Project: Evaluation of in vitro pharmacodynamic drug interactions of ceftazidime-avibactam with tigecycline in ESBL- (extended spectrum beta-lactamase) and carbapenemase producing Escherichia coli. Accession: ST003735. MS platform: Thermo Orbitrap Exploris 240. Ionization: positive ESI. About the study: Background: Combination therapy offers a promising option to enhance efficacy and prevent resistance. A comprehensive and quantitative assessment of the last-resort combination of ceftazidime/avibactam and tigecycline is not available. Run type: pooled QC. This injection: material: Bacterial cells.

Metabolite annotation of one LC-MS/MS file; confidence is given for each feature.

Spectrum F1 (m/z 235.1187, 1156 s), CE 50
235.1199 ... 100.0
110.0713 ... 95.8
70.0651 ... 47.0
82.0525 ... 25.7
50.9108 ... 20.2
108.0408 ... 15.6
[M+H]+ of C11H14N4O2: Cyclo(his-pro), O=C1C(Cc2cnc[nH]2)N=C(O)C2CCCN12.
Annotated peaks: 70.0651 C4H8N+ pyrrolinium (proline/pyrrolidine immonium); 110.0713 C5H8N3+ histidine immonium; 235.1199 C11H15N4O2+ precursor
Possible structures for C11H14N4O2 [M+H]+ (probability): Cyclo(his-pro), O=C1C(Cc2cnc[nH]2)N=C(O)C2CCCN12 (96%); other (4%)

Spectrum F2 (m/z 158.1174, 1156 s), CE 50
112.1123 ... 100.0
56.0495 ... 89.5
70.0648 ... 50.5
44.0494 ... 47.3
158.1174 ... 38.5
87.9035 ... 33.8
C8H16NO2+; most likely C8H15NO2 as [M+H]+. No structure assigned. Likely class: Carboxylic acids and derivatives.
Annotated peaks: 44.0494 C2H6N+; 56.0495 C3H6N+; 70.0648 C4H8N+; 112.1123 C7H14N+; 158.1174 C8H16NO2+ precursor

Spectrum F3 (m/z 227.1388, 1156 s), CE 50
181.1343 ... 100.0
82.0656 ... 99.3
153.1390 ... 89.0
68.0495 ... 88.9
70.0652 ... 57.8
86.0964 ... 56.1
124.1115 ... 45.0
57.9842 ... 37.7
C11H19N2O3+; most likely C11H18N2O3 as [M+H]+. No structure assigned. Likely class: Carboxylic acids and derivatives.
Annotated peaks: 68.0495 C4H6N+; 70.0652 C4H8N+; 82.0656 C5H8N+; 86.0964 C5H12N+; 124.1115 C8H14N+; 153.1390 C9H17N2+; 181.1343 C10H17N2O+
Possible structures for C11H18N2O3 [M+H]+ (probability): cyclo(L-Leu-L-4-Hyp), CC(C)CC1NC(=O)C2CC(O)CN2C1=O (12%); CC(C)CC1NC(=O)C2C(O)CCN2C1=O (10%); CCC(C)C1NC(=O)C2C(O)CCN2C1=O (7%); CCC(C)C1NC(=O)C2CCC(O)N2C1=O (4%); Staphyloamide A, CCC(C)C1NC(=O)C2(O)CCCN2C1=O (4%); other (63%)

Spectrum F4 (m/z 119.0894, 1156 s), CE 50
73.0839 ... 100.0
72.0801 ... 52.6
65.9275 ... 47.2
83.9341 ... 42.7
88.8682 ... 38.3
No annotation.

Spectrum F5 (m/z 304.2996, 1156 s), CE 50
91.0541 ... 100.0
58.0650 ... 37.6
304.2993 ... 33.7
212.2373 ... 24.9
The ion is C21H38N+.
Annotated peaks: 58.0650 C3H8N+; 91.0541 C7H7+; 212.2373 C14H30N+; 304.2993 C21H38N+ precursor

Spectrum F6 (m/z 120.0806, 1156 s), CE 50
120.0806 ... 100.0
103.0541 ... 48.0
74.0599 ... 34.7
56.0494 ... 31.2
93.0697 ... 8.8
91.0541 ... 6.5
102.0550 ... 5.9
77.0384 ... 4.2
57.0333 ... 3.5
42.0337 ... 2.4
The ion is C8H10N+. Possibly formed in the source.
Annotated peaks: 42.0337 C2H4N+; 56.0494 C3H6N+; 77.0384 C6H5+; 91.0541 C7H7+; 93.0697 C7H9+; 103.0541 C8H7+; 120.0806 C8H10N+ precursor

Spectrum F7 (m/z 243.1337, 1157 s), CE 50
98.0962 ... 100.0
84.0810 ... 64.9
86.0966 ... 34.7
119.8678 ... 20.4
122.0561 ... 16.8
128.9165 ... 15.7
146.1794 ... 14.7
The ion is C11H19N2O4+.
Annotated peaks: 84.0810 C5H10N+; 86.0966 C5H12N+; 98.0962 C6H12N+

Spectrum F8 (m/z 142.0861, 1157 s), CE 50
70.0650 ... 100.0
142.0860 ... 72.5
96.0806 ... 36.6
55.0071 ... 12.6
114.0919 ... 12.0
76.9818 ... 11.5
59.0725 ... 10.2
The ion is C7H12NO2+.
Annotated peaks: 70.0650 C4H8N+; 96.0806 C6H10N+; 114.0919 C6H12NO+; 142.0860 C7H12NO2+ precursor
Possible structures for C7H11NO2 [M+H]+ (probability): CC1OC(=O)C2CCCN12 (18%); other (82%)
